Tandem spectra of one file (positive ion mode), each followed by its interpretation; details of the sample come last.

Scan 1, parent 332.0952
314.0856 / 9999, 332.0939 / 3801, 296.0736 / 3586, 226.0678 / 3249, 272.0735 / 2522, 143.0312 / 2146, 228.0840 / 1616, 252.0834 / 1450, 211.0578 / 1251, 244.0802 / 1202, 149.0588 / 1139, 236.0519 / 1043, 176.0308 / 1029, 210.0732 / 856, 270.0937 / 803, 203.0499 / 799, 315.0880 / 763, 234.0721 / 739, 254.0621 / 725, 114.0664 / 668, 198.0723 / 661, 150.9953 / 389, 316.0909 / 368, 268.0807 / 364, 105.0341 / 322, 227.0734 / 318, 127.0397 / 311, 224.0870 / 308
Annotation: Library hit: N-acetylneuraminate; C11H19NO9; [M+Na]+; CC(O)=NC1C(O)CC(O)(C(=O)O)OC1C(O)C(O)CO. Belongs to Organic oxygen compounds / Organooxygen compounds. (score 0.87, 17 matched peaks). Retention time: 14 s.
Peak formulas, by exact mass: 143.0312 = C4H8NaO4+ (C7H11NO5 lost); 198.0723 = C7H13NNaO4+ (C4H6O5 lost); 210.0732 = C8H13NNaO4+ (C3H6O5 lost); 211.0578 = C8H12NaO5+ (C3H7NO4 lost); 226.0678 = C8H13NNaO5+ (C3H6O4 lost); 228.0840 = C8H15NNaO5+ (C3H4O4 lost); 252.0834 = C10H15NNaO5+ (CH4O4 lost); 254.0621 = C9H13NNaO6+ (C2H6O3 lost); 268.0807 = C10H15NNaO6+ (CH2O2 + H2O lost); 270.0937 = C10H17NNaO6+ (CH2O3 lost); 272.0735 = C9H15NNaO7+ (C2H4O2 lost); 314.0856 = C11H17NNaO8+ (H2O lost); 332.0939 = C11H19NNaO9+ precursor

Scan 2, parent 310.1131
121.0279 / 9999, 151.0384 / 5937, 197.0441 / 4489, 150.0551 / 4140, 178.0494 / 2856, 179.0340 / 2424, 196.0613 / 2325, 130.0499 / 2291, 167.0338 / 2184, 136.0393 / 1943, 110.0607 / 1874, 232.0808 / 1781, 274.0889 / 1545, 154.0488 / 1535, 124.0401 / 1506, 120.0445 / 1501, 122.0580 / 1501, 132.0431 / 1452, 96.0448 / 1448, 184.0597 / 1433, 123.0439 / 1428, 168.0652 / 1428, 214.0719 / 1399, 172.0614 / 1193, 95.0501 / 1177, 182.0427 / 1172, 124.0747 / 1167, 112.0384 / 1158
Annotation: Likely formula C11H19NO9 ([M+H]+, ion C11H20NO9+). Class: Organooxygen compounds. (p = 0.97). Retention time: 16 s.
Ranked candidates for C11H19NO9 [M+H]+: N-acetylneuraminate, CC(=O)NC1C(O)CC(O)(C(=O)O)OC1C(O)C(O)CO (0.30); Aceneuramic acid, CC(=O)NC(C(O)CC(=O)C(=O)O)C(O)C(O)C(O)CO (0.10); CC(=O)NC1C(O)CC(O)(C(=O)O)OC(C(O)CO)C1O (0.04); CC(=O)NC1C(O)CC2(OC1C(O)C(O)CO)OC2(O)O (0.04); CC(=O)NC(C(O)C(O)CO)C1OC(O)(C(=O)O)CC1O (0.04); none of these (0.48)
Peak formulas, by exact mass: 95.0501 = C6H7O+; 96.0448 = C5H6NO+; 110.0607 = C6H8NO+; 112.0384 = C5H6NO2+ (C6H14O7 lost); 120.0445 = C7H6NO+ (C4H14O8 lost); 121.0279 = C7H5O2+ (C4H15NO7 lost); 124.0401 = C6H6NO2+ (C5H14O7 lost); 124.0747 = C7H10NO+ (C4H10O8 lost); 130.0499 = C5H8NO3+ (C6H12O6 lost); 132.0431 = C8H6NO+ (C3H14O8 lost); 136.0393 = C7H6NO2+ (C4H14O7 lost); 150.0551 = C8H8NO2+ (C3H12O7 lost); 151.0384 = C8H7O3+ (C3H13NO6 lost); 154.0488 = C7H8NO3+ (C4H12O6 lost); 167.0338 = C8H7O4+ (C3H13NO5 lost); 168.0652 = C8H10NO3+ (C3H10O6 lost); 172.0614 = C7H10NO4+ (C4H10O5 lost); 178.0494 = C9H8NO3+ (C2H12O6 lost); 179.0340 = C9H7O4+ (C2H13NO5 lost); 184.0597 = C8H10NO4+ (C3H10O5 lost); 196.0613 = C9H10NO4+ (C2H10O5 lost); 197.0441 = C9H9O5+ (C2H11NO4 lost); 214.0719 = C9H12NO5+ (C2H8O4 lost); 232.0808 = C9H14NO6+ (C2H6O3 lost)

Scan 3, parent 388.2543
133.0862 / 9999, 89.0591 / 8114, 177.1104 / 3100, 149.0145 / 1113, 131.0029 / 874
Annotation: [M+NH4]+ of C16H34O9: Octaethylene glycol, OCCOCCOCCOCCOCCOCCOCCOCCO. (p = 0.90). Retention time: 168 s.
Ranked candidates for C16H34O9 [M+NH4]+: Octaethylene glycol, OCCOCCOCCOCCOCCOCCOCCOCCO (0.90); none of these (0.10)
Peak formulas, by exact mass: 89.0591 = C4H9O2+; 133.0862 = C6H13O3+

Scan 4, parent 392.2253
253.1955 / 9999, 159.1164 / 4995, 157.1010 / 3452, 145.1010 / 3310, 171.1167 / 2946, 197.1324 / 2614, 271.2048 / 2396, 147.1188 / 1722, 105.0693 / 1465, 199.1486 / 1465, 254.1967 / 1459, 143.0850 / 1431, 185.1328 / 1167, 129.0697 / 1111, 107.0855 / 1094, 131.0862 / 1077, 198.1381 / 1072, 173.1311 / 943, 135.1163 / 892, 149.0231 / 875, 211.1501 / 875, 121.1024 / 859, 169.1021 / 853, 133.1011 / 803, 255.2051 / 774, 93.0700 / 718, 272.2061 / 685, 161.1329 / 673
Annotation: Ion formula probably C22H34NO3S+. (p = 0.69). Retention time: 239 s.
Peak formulas, by exact mass: 93.0700 = C7H9+; 105.0693 = C8H9+; 107.0855 = C8H11+; 121.1024 = C9H13+; 129.0697 = C10H9+; 131.0862 = C10H11+; 133.1011 = C10H13+; 135.1163 = C10H15+; 143.0850 = C11H11+; 145.1010 = C11H13+; 149.0231 = C8H5O3+; 157.1010 = C12H13+; 159.1164 = C12H15+; 161.1329 = C12H17+; 169.1021 = C13H13+; 171.1167 = C13H15+; 185.1328 = C14H17+; 197.1324 = C15H17+ (C7H17NO3S lost); 199.1486 = C15H19+ (C7H15NO3S lost); 253.1955 = C19H25+ (C3H9NO3S lost); 271.2048 = C19H27O+ (C3H7NO2S lost)

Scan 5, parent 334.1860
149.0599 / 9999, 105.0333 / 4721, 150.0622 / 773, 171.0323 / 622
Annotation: Ion formula C15H28NO7+; adduct and structure open. This ion alone may not settle the call. (p = 0.97). Retention time: 257 s.
Peak formulas, by exact mass: 105.0333 = C7H5O+; 149.0599 = C9H9O2+ (C6H19NO5 lost)

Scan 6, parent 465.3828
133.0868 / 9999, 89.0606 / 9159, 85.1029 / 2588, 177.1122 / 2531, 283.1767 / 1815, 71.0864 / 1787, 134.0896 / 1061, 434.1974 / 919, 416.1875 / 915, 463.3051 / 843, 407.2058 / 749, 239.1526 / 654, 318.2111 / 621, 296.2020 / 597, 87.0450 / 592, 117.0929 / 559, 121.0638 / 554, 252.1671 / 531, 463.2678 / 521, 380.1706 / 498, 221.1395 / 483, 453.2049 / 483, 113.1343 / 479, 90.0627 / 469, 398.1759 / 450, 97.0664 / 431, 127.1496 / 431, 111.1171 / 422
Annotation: Likely formula C25H52O7 ([M+H]+, ion C25H53O7+). Class: Organooxygen compounds. (p = 0.95). Retention time: 435 s.
Ranked candidates for C25H52O7 [M+H]+: CCCCCCCCCCCCCOCCOCCOCCOCCOCCOCCO (0.42); CC(C)CCCCCCCCCCOCCOCCOCCOCCOCCOCCO (0.05); none of these (0.53)
Peak formulas, by exact mass: 71.0864 = C5H11+; 87.0450 = C4H7O2+; 111.1171 = C8H15+; 121.0638 = C8H9O+; 127.1496 = C9H19+; 283.1767 = C12H27O7+ (C13H26 lost)

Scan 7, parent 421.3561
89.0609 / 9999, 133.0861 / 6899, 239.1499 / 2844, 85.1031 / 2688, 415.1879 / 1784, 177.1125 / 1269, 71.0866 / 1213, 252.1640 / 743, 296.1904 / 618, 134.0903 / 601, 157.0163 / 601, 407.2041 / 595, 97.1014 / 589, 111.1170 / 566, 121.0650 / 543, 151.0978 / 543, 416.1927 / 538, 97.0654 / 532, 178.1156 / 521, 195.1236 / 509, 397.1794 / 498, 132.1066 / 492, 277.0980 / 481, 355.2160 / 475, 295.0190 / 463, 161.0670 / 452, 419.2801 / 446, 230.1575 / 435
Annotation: Likely formula C23H48O6 ([M+H]+, ion C23H49O6+). Class: Organooxygen compounds. (p = 0.95). Retention time: 436 s.
Ranked candidates for C23H48O6 [M+H]+: 2-[2-[2-[2-(2-tridecoxyethoxy)ethoxy]ethoxy]ethoxy]ethanol, CCCCCCCCCCCCCOCCOCCOCCOCCOCCO (0.47); CC(C)CC(C)CC(C)CC(C)COCCOCCOCCOCCOCCO (0.04); none of these (0.49)
Peak formulas, by exact mass: 71.0866 = C5H11+; 97.0654 = C6H9O+; 97.1014 = C7H13+; 111.1170 = C8H15+; 121.0650 = C8H9O+; 151.0978 = C6H15O4+; 195.1236 = C8H19O5+; 239.1499 = C10H23O6+ (C13H26 lost)

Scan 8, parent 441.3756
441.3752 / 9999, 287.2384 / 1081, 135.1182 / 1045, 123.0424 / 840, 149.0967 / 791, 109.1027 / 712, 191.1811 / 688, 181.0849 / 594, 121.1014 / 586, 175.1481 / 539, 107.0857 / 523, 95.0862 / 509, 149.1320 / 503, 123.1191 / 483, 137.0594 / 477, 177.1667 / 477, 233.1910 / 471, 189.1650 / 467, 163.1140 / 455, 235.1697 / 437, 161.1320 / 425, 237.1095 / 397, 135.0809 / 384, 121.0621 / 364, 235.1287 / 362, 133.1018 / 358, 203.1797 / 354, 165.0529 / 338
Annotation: Ion formula C30H49O2+; adduct and structure open. Class: Prenol lipids. (p = 1.00). Retention time: 529 s.
Peak formulas, by exact mass: 95.0862 = C7H11+; 107.0857 = C8H11+; 109.1027 = C8H13+; 121.1014 = C9H13+; 133.1018 = C10H13+; 135.0809 = C9H11O+; 135.1182 = C10H15+; 137.0594 = C8H9O2+; 149.0967 = C10H13O+; 149.1320 = C11H17+; 161.1320 = C12H17+; 175.1481 = C13H19+; 189.1650 = C14H21+; 191.1811 = C14H23+; 203.1797 = C15H23+; 233.1910 = C16H25O+; 235.1697 = C15H23O2+; 287.2384 = C20H31O+ (C10H18O lost); 441.3752 = C30H49O2+ precursor

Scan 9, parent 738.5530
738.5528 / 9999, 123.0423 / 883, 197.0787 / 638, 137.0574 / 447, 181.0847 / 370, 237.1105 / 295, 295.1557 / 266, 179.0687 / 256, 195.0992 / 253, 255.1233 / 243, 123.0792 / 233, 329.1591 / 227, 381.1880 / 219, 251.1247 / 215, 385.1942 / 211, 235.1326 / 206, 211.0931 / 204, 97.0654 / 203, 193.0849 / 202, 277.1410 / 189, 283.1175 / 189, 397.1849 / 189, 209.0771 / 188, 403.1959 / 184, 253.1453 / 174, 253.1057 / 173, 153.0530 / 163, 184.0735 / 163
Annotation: [M+Na]+ of HexCer 34:1;O3, C40H77NO9. This ion alone may not settle the call. (p = 0.91). Retention time: 578 s.
Peak formulas, by exact mass: 97.0654 = C6H9O+; 137.0574 = C6H10NaO2+; 153.0530 = C6H10NaO3+; 179.0687 = C8H12NaO3+; 195.0992 = C9H16NaO3+; 197.0787 = C8H14NaO4+; 209.0771 = C9H14NaO4+; 211.0931 = C9H16NaO4+; 251.1247 = C12H20NaO4+; 253.1453 = C14H21O4+; 255.1233 = C13H19O5+; 277.1410 = C14H22NaO4+; 295.1557 = C16H23O5+; 738.5528 = C40H77NNaO9+ precursor

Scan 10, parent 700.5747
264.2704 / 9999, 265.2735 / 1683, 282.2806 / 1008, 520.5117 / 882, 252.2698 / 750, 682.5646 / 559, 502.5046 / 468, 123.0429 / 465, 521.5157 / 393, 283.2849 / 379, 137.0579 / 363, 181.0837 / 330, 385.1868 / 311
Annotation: Level 3: HexCer 18:1;O2/16:0 | C40H77NO8 | [M+H]+. Retention time: 588 s.
Peak formulas, by exact mass: 252.2698 = C17H34N+; 264.2704 = C18H34N+; 282.2806 = C18H36NO+; 520.5117 = C34H66NO2+ (C6H12O6 lost); 682.5646 = C40H76NO7+ (H2O lost)

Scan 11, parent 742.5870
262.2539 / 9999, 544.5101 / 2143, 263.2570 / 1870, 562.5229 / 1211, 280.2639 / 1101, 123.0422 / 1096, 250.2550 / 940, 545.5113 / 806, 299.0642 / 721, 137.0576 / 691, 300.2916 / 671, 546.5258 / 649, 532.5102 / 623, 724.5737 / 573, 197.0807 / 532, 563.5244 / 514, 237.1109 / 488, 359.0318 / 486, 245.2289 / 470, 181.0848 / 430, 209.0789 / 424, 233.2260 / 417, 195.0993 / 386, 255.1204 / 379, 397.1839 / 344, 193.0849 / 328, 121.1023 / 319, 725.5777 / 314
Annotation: Likely formula C42H79NO9 ([M+H]+, ion C42H80NO9+). (p = 0.95). Retention time: 593 s.
Peak formulas, by exact mass: 181.0848 = C10H13O3+; 197.0807 = C10H13O4+; 233.2260 = C17H29+; 237.1109 = C13H17O4+; 250.2550 = C17H32N+; 262.2539 = C18H32N+; 280.2639 = C18H34NO+; 300.2916 = C18H38NO2+; 532.5102 = C35H66NO2+; 544.5101 = C36H66NO2+ (C6H14O7 lost); 546.5258 = C36H68NO2+ (C6H12O7 lost); 562.5229 = C36H68NO3+ (C6H12O6 lost); 724.5737 = C42H78NO8+ (H2O lost)

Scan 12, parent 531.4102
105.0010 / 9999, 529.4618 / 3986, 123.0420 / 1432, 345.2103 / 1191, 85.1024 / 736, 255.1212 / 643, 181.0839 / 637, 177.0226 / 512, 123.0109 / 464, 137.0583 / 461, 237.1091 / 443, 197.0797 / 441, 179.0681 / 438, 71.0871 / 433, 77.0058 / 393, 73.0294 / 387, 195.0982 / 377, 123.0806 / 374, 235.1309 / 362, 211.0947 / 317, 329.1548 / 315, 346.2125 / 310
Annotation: Likely formula C30H58O5S ([M+H]+, ion C30H59O5S+). Class: Carboxylic acids and derivatives. (p = 0.96). Retention time: 598 s.
Ranked candidates for C30H58O5S [M+H]+: Didodecyl 3,3'-sulphinylbispropionate, CCCCCCCCCCCCOC(=O)CC[S+]([O-])CCC(=O)OCCCCCCCCCCCC (0.22); CCCCCCCCCCCCOC(=O)CCSCC(O)C(=O)OCCCCCCCCCCCC (0.07); CCCCCCCCCCCCOC(=O)CCSCCC(=O)OCCCCCCCCCCCCO (in silico) (0.04); none of these (0.67)
Peak formulas, by exact mass: 85.1024 = C6H13+; 105.0010 = C3H5O2S+; 123.0109 = C3H7O3S+; 177.0226 = C6H9O4S+; 197.0797 = C10H13O4+; 345.2103 = C18H33O4S+ (C12H26O lost)

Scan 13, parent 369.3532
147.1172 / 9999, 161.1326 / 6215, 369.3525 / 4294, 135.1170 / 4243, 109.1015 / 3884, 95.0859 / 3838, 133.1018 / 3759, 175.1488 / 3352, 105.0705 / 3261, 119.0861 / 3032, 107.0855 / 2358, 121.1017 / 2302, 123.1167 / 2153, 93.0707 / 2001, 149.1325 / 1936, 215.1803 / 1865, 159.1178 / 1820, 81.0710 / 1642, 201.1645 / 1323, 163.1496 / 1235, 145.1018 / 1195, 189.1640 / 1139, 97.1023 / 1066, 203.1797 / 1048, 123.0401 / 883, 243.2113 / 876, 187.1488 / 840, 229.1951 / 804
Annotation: Ion formula C27H45+; adduct and structure open. Class: Steroids and steroid derivatives. (p = 1.00). Retention time: 624 s.
Peak formulas, by exact mass: 81.0710 = C6H9+; 93.0707 = C7H9+; 95.0859 = C7H11+; 97.1023 = C7H13+; 105.0705 = C8H9+; 107.0855 = C8H11+; 109.1015 = C8H13+; 119.0861 = C9H11+; 121.1017 = C9H13+; 123.1167 = C9H15+; 133.1018 = C10H13+; 135.1170 = C10H15+; 145.1018 = C11H13+; 147.1172 = C11H15+; 149.1325 = C11H17+; 159.1178 = C12H15+; 161.1326 = C12H17+; 163.1496 = C12H19+; 175.1488 = C13H19+ (C14H26 lost); 187.1488 = C14H19+ (C13H26 lost); 189.1640 = C14H21+ (C13H24 lost); 201.1645 = C15H21+ (C12H24 lost); 203.1797 = C15H23+ (C12H22 lost); 215.1803 = C16H23+ (C11H22 lost); 229.1951 = C17H25+ (C10H20 lost); 243.2113 = C18H27+ (C9H18 lost); 369.3525 = C27H45+ precursor

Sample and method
Organism: Homo sapiens
Instrument: maXis
Material: infant stool
Method: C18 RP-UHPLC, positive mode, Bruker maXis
Clinical group: preterm infant
Data set: CMI - IPH - The Association Between Milk Feedings in the Preterm Population
Tags: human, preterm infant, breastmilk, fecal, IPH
